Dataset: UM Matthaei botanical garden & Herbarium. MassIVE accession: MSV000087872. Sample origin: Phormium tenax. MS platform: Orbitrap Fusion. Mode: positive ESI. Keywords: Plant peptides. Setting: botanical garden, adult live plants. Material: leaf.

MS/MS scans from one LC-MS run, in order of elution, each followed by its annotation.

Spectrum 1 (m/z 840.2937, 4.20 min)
strong (>30%): 151.0390 [C8H7O3+] 299.0916 [C17H15O5+] 329.1019 [C18H17O6+]
medium (5-30%): 85.0289 [C4H5O2+] 163.0756 [C10H11O2+] 193.0499 [C10H9O4+] 233.0802 [C13H13O4+] 295.0816 [C14H15O7+] 311.0923 [C18H15O5+] 445.1502 [C23H25O9+]
C38H50NO20+; most likely C38H46O20 as [M+NH4]+. No structure assigned. Confidence 0.93.

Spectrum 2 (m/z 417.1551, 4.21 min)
strong (>30%): 167.0703 [C9H11O3+] 417.1549 [C22H25O8+ (precursor)]
medium (5-30%): 173.0598 [C11H9O2+] 181.0495 [C9H9O4+] 205.0860 [C12H13O3+] 233.0808 [C13H13O4+] 235.0965 [C13H15O4+] 387.1435 [C21H23O7+]
Ion formula C22H25O8+; adduct and structure open. Likely class: Furanoid lignans. Confidence 0.99.

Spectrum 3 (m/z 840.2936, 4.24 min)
strong (>30%): 151.0391 [C8H7O3+] 299.0913 [C17H15O5+] 329.1016 [C18H17O6+]
medium (5-30%): 85.0291 [C4H5O2+] 163.0754 [C10H11O2+] 169.0495 [C8H9O4+] 233.0811 [C13H13O4+] 311.0918 [C18H15O5+] 313.0940 445.1490 [C23H25O9+]
C38H50NO20+; most likely C38H46O20 as [M+NH4]+. No structure assigned. Confidence 0.93.

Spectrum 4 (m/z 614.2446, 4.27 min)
strong (>30%): 167.0702 [C9H11O3+] 233.0806 [C13H13O4+] 417.1545 [C22H25O8+]
medium (5-30%): 181.0493 [C9H9O4+] 235.0967 [C13H15O4+] 251.0910 [C13H15O5+] 263.0914 [C14H15O5+] 304.0538 305.0562 306.0579 [C11H14O10+•]
C28H40NO14+; most likely C28H36O14 as [M+NH4]+. No structure assigned. Likely class: Lignan glycosides. Confidence 0.99.
Chance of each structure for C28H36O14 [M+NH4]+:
  COc1cc(C2OCC(C(=O)c3c(OC)cc(OC4OC(CO)C(O)C(O)C4O)cc3OC)C2CO)cc(OC)c1O, p=6%
  COc1cc(C2OC(C(=O)c3cc(OC)c(OC4OC(CO)C(O)C(O)C4O)c(OC)c3)CC2CO)cc(OC)c1O, p=6%
  COc1cc(C2OCC3(OC4OC(CO)C(O)C(O)C4O)C(c4cc(OC)c(O)c(OC)c4)OCC23)cc(OC)c1O, p=5%
  none of these, p=83%

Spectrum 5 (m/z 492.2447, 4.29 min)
strong (>30%): 85.0290 [C4H5O2+] 127.0393 [C6H7O3+] 133.1012 [C10H13+] 139.1117 [C9H15O+] 173.1326 [C13H17+] 191.1433 [C13H19O+] 209.1534 [C13H21O2+]
medium (5-30%): 105.0188 [C3H5O4+] 147.1175 [C11H15+] 227.1649 [C13H23O3+]
C22H38NO11+; most likely C22H34O11 as [M+NH4]+. No structure assigned. Confidence 0.96.

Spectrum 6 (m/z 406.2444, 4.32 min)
strong (>30%): 209.1536 [C13H21O2+]
medium (5-30%): 83.0497 [C5H7O+] 83.0861 [C6H11+] 151.1118 [C10H15O+] 167.1431 [C11H19O+] 181.1223 [C11H17O2+] 191.1430 [C13H19O+]
weak (<5%): 107.0859 133.1013 [C10H13+] 371.2060 [C19H31O7+]
C19H36NO8+; most likely C19H32O8 as [M+NH4]+. No structure assigned. Confidence 0.95.

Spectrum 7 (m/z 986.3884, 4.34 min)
strong (>30%): 191.0703 [C11H11O3+] 209.0809 [C11H13O4+]
medium (5-30%): 149.0597 [C9H9O2+] 167.0700 [C9H11O3+] 177.0548 [C10H9O3+] 181.0496 [C9H9O4+] 181.0858 [C10H13O3+] 263.0916 [C14H15O5+] 385.1278 [C21H21O7+] 417.1544 [C22H25O8+]
C45H64NO23+; most likely C45H60O23 as [M+NH4]+. No structure assigned. Likely class: Lignan glycosides. Confidence 0.93.

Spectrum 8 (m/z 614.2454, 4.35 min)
strong (>30%): 167.0703 [C9H11O3+] 181.0495 [C9H9O4+] 233.0809 [C13H13O4+] 235.0964 [C13H15O4+] 417.1544 [C22H25O8+]
medium (5-30%): 221.0805 [C12H13O4+] 251.0914 [C13H15O5+] 263.0914 [C14H15O5+] 387.1440 [C21H23O7+] 399.1430
C28H40NO14+; most likely C28H36O14 as [M+NH4]+. No structure assigned. Likely class: Lignan glycosides. Confidence 0.99.
Chance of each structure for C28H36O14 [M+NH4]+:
  COc1cc(C2OCC(C(=O)c3c(OC)cc(OC4OC(CO)C(O)C(O)C4O)cc3OC)C2CO)cc(OC)c1O, p=6%
  COc1cc(C2OC(C(=O)c3cc(OC)c(OC4OC(CO)C(O)C(O)C4O)c(OC)c3)CC2CO)cc(OC)c1O, p=6%
  COc1cc(C2OCC3(OC4OC(CO)C(O)C(O)C4O)C(c4cc(OC)c(O)c(OC)c4)OCC23)cc(OC)c1O, p=5%
  none of these, p=83%

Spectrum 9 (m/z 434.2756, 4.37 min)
strong (>30%): 191.1430 [C13H19O+] 209.1537 [C13H21O2+] 227.1641 [C13H23O3+]
medium (5-30%): 116.1077 133.1019 [C10H13+] 147.1176 [C11H15+] 153.0910 [C9H13O2+] 173.1335 [C13H17+] 181.0508 404.1445
C21H40NO8+; most likely C21H36O8 as [M+NH4]+. No structure assigned. Confidence 0.95.

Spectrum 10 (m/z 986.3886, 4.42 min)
strong (>30%): 167.0702 [C9H11O3+] 191.0704 [C11H11O3+] 209.0809 [C11H13O4+] 417.1546 [C22H25O8+]
medium (5-30%): 149.0597 [C9H9O2+] 177.0551 [C10H9O3+] 181.0497 [C9H9O4+] 181.0860 [C10H13O3+] 235.0954 263.0915 [C14H15O5+]
C45H64NO23+; most likely C45H60O23 as [M+NH4]+. No structure assigned. Likely class: Lignan glycosides. Confidence 0.92.

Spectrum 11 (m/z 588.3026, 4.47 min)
strong (>30%): 202.1073 [C9H16NO4+] 328.1391 [C15H22NO7+] 364.1594 [C15H26NO9+]
medium (5-30%): 184.0969 [C9H14NO3+] 207.1374 [C13H19O2+] 220.1184 [C9H18NO5+] 234.0974 [C9H16NO6+] 262.1279 [C11H20NO6+] 346.1501 [C15H24NO8+] 542.1962
Ion formula C28H46NO12+; adduct and structure open. Confidence 0.95.

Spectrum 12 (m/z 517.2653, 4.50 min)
strong (>30%): 133.1013 [C10H13+] 137.0962 [C9H13O+] 191.1430 [C13H19O+] 209.1536 [C13H21O2+]
medium (5-30%): 149.1323 [C11H17+]
weak (<5%): 85.0289 [C4H5O2+] 107.0860 135.0808 163.1482 173.1322 [C13H17+]
Ion formula C25H41O11+; adduct and structure open. Likely class: Fatty Acyls. Confidence 1.00.

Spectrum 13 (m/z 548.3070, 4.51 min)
strong (>30%): 133.1013 [C10H13+] 191.1430 [C13H19O+] 209.1536 [C13H21O2+]
medium (5-30%): 137.0961 [C9H13O+] 149.1324 [C11H17+]
weak (<5%): 107.0859 173.1327
Ion formula C26H46NO11+; adduct and structure open. Likely class: Fatty Acyls. Confidence 0.99.

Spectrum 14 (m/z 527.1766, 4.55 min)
strong (>30%): 233.0808 [C13H13O4+]
medium (5-30%): 133.1013 [C10H13+] 137.0962 [C9H13O+] 191.1431 [C13H19O+] 201.0913 [C13H13O2+] 215.0703 [C13H11O3+] 219.1017 [C13H15O3+] 245.0810 [C14H13O4+] 257.0807 [C15H13O4+] 299.0912 [C17H15O5+]
C24H31O13+; most likely C24H30O13 as [M+H]+. No structure assigned. Confidence 0.99.
Chance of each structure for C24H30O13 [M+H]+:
  CC(=O)c1c(C)cc2c(O)ccc(OC3OC(COC4OCC(O)C(O)C4O)C(O)C(O)C3O)c2c1O, p=25%
  CC(=O)c1c(C)cc2cc(O)cc(OC3OC(COC4OCC(O)C(O)C4O)C(O)C(O)C3O)c2c1O (in silico), p=7%
  none of these, p=68%

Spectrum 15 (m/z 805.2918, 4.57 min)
strong (>30%): 167.0704 [C9H11O3+] 181.0495 [C9H9O4+] 385.1281 [C21H21O7+] 643.2385 [C33H39O13+]
medium (5-30%): 233.0808 [C13H13O4+] 235.0965 [C13H15O4+] 317.0656 [C16H13O7+] 357.1333 [C20H21O6+] 387.1442 [C21H23O7+] 417.1543 [C22H25O8+]
Ion formula C39H49O18+; adduct and structure open. Likely class: Lignan glycosides. Confidence 0.94.

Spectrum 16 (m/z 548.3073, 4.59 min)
strong (>30%): 133.1012 [C10H13+] 191.1430 [C13H19O+]
medium (5-30%): 137.0961 [C9H13O+] 209.1536 [C13H21O2+]
weak (<5%): 107.0860 135.0801 149.1325 [C11H17+] 163.1481 173.1326 [C13H17+]
Ion formula C26H46NO11+; adduct and structure open. Likely class: Fatty Acyls. Confidence 0.99.

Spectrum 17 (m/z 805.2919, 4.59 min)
strong (>30%): 167.0701 [C9H11O3+] 181.0493 [C9H9O4+] 317.0661 [C16H13O7+] 357.1332 [C20H21O6+] 385.1277 [C21H21O7+] 643.2369 [C33H39O13+]
medium (5-30%): 151.0390 [C8H7O3+] 233.0809 [C13H13O4+] 387.1432 [C21H23O7+] 417.1545 [C22H25O8+]
Ion formula C39H49O18+; adduct and structure open. Likely class: Lignan glycosides. Confidence 0.94.

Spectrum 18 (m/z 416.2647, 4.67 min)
strong (>30%): 133.1013 [C10H13+] 137.0962 [C9H13O+] 191.1431 [C13H19O+] 209.1536 [C13H21O2+]
medium (5-30%): 149.1325 [C11H17+] 173.1325 [C13H17+]
weak (<5%): 107.0858 135.0806 [C9H11O+] 163.1480
Ion formula probably C21H38NO7+. Confidence 0.76.

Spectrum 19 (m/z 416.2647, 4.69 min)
strong (>30%): 133.1013 [C10H13+] 137.0962 [C9H13O+] 191.1431 [C13H19O+] 209.1536 [C13H21O2+]
medium (5-30%): 149.1324 [C11H17+] 173.1325 [C13H17+]
weak (<5%): 107.0859 121.1014 135.0803 163.1480
Ion formula probably C21H38NO7+. Confidence 0.76.

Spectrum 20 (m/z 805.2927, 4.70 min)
strong (>30%): 167.0704 [C9H11O3+] 181.0495 [C9H9O4+] 385.1276 [C21H21O7+] 643.2393 [C33H39O13+]
medium (5-30%): 233.0811 [C13H13O4+] 235.0962 [C13H15O4+] 357.1332 [C20H21O6+] 387.1432 [C21H23O7+] 417.1546 [C22H25O8+] 805.2874 [C39H49O18+ (precursor)]
Ion formula C39H49O18+; adduct and structure open. Likely class: Lignan glycosides. Confidence 0.94.

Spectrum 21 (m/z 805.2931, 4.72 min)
strong (>30%): 167.0703 [C9H11O3+] 181.0495 [C9H9O4+] 385.1278 [C21H21O7+] 643.2374 [C33H39O13+]
medium (5-30%): 233.0804 [C13H13O4+] 235.0961 [C13H15O4+] 357.1331 [C20H21O6+] 387.1446 [C21H23O7+] 417.1551 [C22H25O8+] 805.2856 [C39H49O18+ (precursor)]
Ion formula C39H49O18+; adduct and structure open. Confidence 0.94.

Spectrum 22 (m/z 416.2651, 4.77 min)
strong (>30%): 133.1013 [C10H13+] 137.0961 [C9H13O+] 191.1430 [C13H19O+]
medium (5-30%): 149.1326 [C11H17+] 209.1536 [C13H21O2+]
weak (<5%): 107.0859 135.0805 163.1478 173.1324 [C13H17+]
Ion formula probably C21H38NO7+. Confidence 0.76.

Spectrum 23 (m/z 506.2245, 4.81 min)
strong (>30%): 115.0393 [C5H7O3+] 133.0496 [C5H9O4+] 195.1016 [C11H15O3+]
medium (5-30%): 69.0342 [C4H5O+] 85.0289 [C4H5O2+] 87.0446 [C4H7O2+] 97.0288 [C5H5O2+] 163.0752 [C10H11O2+] 207.1011
weak (<5%): 150.0761
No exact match. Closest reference: Gaultherin, COC(=O)c1ccccc1OC1OC(COC2OCC(O)C(O)C2O)C(O)C(O)C1O ([M+NH4]+ 464.1763), shifted by +42.0470 (+C3H6). Ion C22H36NO12+, neutral C22H32O12. Treat the relationship as a lead only.

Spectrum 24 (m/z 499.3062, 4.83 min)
strong (>30%): 111.0808 [C7H11O+] 139.0754 [C8H11O2+] 165.0911 [C10H13O2+] 187.1118 [C13H15O+] 369.2063 [C23H29O4+] 387.2162 [C23H31O5+] 481.2950 [C30H41O5+] 499.3047 [C30H43O6+ (precursor)]
medium (5-30%): 123.0807 [C8H11O+] 343.1898 [C21H27O4+]
Ion formula C30H43O6+; adduct and structure open. Likely class: Steroids and steroid derivatives. Confidence 1.00.

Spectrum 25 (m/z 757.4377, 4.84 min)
strong (>30%): 253.1954 [C19H25+] 271.2053 [C19H27O+] 289.2167 [C19H29O2+] 451.2688 [C25H39O7+]
medium (5-30%): 85.0291 [C4H5O2+] 115.0760 [C6H11O2+] 147.1172 [C11H15+] 207.0655 [C11H11O4+] 243.2110 [C18H27+] 397.3107 [C27H41O2+]
C39H65O14+; most likely C39H64O14 as [M+H]+. No structure assigned. Likely class: Steroids and steroid derivatives. Confidence 0.93.

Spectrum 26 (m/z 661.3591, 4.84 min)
strong (>30%): 111.0808 [C7H11O+] 139.0753 [C8H11O2+] 369.2061 [C23H29O4+] 481.2954 [C30H41O5+]
medium (5-30%): 123.0807 [C8H11O+] 149.0961 [C10H13O+] 165.0910 [C10H13O2+] 189.1274 [C13H17O+] 387.2161 [C23H31O5+] 463.2838 [C30H39O4+]
Ion formula C36H53O11+; adduct and structure open. Likely class: Steroids and steroid derivatives. Confidence 1.00.

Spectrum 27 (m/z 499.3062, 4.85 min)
strong (>30%): 111.0808 [C7H11O+] 139.0754 [C8H11O2+] 369.2059 [C23H29O4+] 387.2161 [C23H31O5+] 481.2961 [C30H41O5+] 499.3046 [C30H43O6+ (precursor)]
medium (5-30%): 123.0806 [C8H11O+] 165.0912 [C10H13O2+] 187.1118 [C13H15O+] 323.2006 [C22H27O2+]
Ion formula C30H43O6+; adduct and structure open. Likely class: Steroids and steroid derivatives. Confidence 1.00.

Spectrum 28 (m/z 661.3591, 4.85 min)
strong (>30%): 111.0808 [C7H11O+] 139.0753 [C8H11O2+] 189.1275 [C13H17O+] 481.2950 [C30H41O5+]
medium (5-30%): 85.0290 [C4H5O2+] 123.0810 [C8H11O+] 149.0962 [C10H13O+] 165.0908 [C10H13O2+] 369.2055 [C23H29O4+] 439.2846 [C28H39O4+]
Ion formula C36H53O11+; adduct and structure open. Likely class: Steroids and steroid derivatives. Confidence 1.00.

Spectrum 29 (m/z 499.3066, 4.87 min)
strong (>30%): 111.0808 [C7H11O+] 139.0754 [C8H11O2+] 165.0911 [C10H13O2+] 369.2059 [C23H29O4+] 387.2164 [C23H31O5+] 481.2953 [C30H41O5+] 499.3068 [C30H43O6+ (precursor)]
medium (5-30%): 123.0807 [C8H11O+] 187.1117 [C13H15O+] 323.2007 [C22H27O2+]
Ion formula C30H43O6+; adduct and structure open. Likely class: Steroids and steroid derivatives. Confidence 1.00.

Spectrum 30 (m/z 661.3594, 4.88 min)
strong (>30%): 111.0807 [C7H11O+] 369.2061 [C23H29O4+] 481.2955 [C30H41O5+]
medium (5-30%): 123.0808 [C8H11O+] 139.0753 [C8H11O2+] 149.0965 [C10H13O+] 165.0907 [C10H13O2+] 189.1275 [C13H17O+] 387.2180 [C23H31O5+] 421.2744 [C28H37O3+]
Ion formula C36H53O11+; adduct and structure open. Likely class: Steroids and steroid derivatives. Confidence 1.00.

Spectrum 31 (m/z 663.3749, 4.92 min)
strong (>30%): 111.0808 [C7H11O+] 139.0754 [C8H11O2+]
medium (5-30%): 123.0807 [C8H11O+] 165.0909 [C10H13O2+] 353.2121 [C23H29O3+] 371.2209 [C23H31O4+] 389.2359 465.2993 [C30H41O4+] 483.3102 [C30H43O5+] 663.3702 [C36H55O11+ (precursor)]
Ion formula C36H55O11+; adduct and structure open. Likely class: Steroids and steroid derivatives. Confidence 1.00.

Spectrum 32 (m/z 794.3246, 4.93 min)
strong (>30%): 181.0498 [C9H9O4+] 191.0703 [C11H11O3+] 263.0917 [C14H15O5+]
medium (5-30%): 167.0705 [C9H11O3+] 219.1016 [C13H15O3+] 233.0812 [C13H13O4+] 235.0962 [C13H15O4+] 357.1324 [C20H21O6+] 385.1273 [C21H21O7+] 417.1540 [C22H25O8+]
C38H52NO17+; most likely C38H48O17 as [M+NH4]+. No structure assigned. Likely class: Lignan glycosides. Confidence 0.94.

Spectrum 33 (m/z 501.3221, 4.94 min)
strong (>30%): 111.0807 [C7H11O+] 139.0754 [C8H11O2+] 371.2215 [C23H31O4+] 389.2323 [C23H33O5+] 483.3106 [C30H43O5+] 501.3207 [C30H45O6+ (precursor)]
medium (5-30%): 123.0807 [C8H11O+] 165.0911 [C10H13O2+] 171.1168 [C13H15+] 325.2164 [C22H29O2+]
Ion formula C30H45O6+; adduct and structure open. Likely class: Steroids and steroid derivatives. Confidence 1.00.

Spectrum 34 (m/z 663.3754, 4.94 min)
strong (>30%): 111.0808 [C7H11O+] 139.0754 [C8H11O2+]
medium (5-30%): 123.0806 [C8H11O+] 165.0912 [C10H13O2+] 325.2161 [C22H29O2+] 353.2111 [C23H29O3+] 371.2216 [C23H31O4+] 389.2317 [C23H33O5+] 465.3006 [C30H41O4+] 483.3103 [C30H43O5+]
Ion formula C36H55O11+; adduct and structure open. Likely class: Steroids and steroid derivatives. Confidence 1.00.

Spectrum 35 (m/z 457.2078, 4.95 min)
strong (>30%): 209.1536 [C13H21O2+]
medium (5-30%): 85.0290 [C4H5O2+] 127.0391 [C6H7O3+] 137.0961 [C9H13O+] 151.1118 [C10H15O+] 165.1275 [C11H17O+] 191.1431 [C13H19O+]
weak (<5%): 109.0287 145.0497 149.1325 [C11H17+]
Ion formula C22H33O10+; adduct and structure open. Likely class: Fatty Acyls. Confidence 0.99.

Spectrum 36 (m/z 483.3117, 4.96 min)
strong (>30%): 111.0806 [C7H11O+] 123.0807 [C8H11O+] 465.3009 [C30H41O4+] 483.3137 [C30H43O5+ (precursor)]
medium (5-30%): 139.0751 [C8H11O2+] 149.0958 [C10H13O+] 175.1119 [C12H15O+] 187.1118 [C13H15O+] 189.1273 [C13H17O+] 415.2488 [C25H35O5+]
Ion formula probably C30H43O5+. Possibly formed in the source. Confidence 0.73.

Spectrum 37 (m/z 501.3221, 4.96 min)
strong (>30%): 111.0808 [C7H11O+] 139.0754 [C8H11O2+] 371.2213 [C23H31O4+] 389.2325 [C23H33O5+] 483.3109 [C30H43O5+] 501.3198 [C30H45O6+ (precursor)]
medium (5-30%): 85.0290 [C4H5O2+] 123.0807 [C8H11O+] 165.0911 [C10H13O2+] 325.2162 [C22H29O2+]
Ion formula C30H45O6+; adduct and structure open. Likely class: Steroids and steroid derivatives. Confidence 1.00.

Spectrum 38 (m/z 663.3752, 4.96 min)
strong (>30%): 111.0808 [C7H11O+] 139.0754 [C8H11O2+]
medium (5-30%): 123.0805 [C8H11O+] 165.0912 [C10H13O2+] 325.2161 [C22H29O2+] 353.2109 [C23H29O3+] 371.2205 389.2327 [C23H33O5+] 465.2991 [C30H41O4+] 483.3118 [C30H43O5+]
Ion formula C36H55O11+; adduct and structure open. Likely class: Steroids and steroid derivatives. Confidence 1.00.
